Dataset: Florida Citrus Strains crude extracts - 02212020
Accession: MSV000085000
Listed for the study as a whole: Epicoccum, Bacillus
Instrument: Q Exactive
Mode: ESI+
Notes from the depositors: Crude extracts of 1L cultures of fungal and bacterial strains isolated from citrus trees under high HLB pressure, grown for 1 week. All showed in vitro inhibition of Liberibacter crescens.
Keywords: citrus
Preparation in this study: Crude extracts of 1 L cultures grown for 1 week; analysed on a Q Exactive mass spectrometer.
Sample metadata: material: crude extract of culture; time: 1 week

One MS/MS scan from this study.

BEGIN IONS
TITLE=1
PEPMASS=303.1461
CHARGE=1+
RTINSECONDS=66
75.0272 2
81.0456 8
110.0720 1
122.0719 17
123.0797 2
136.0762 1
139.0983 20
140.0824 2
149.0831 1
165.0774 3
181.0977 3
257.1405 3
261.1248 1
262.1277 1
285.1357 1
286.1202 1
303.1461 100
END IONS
Fragments: 139.0983 C6H11N4+, 122.0719 C6H8N3+, 81.0456 C4H5N2+. Ion C15H19N4O3+; neutral C15H18N4O3, RDBE 9; structure open.
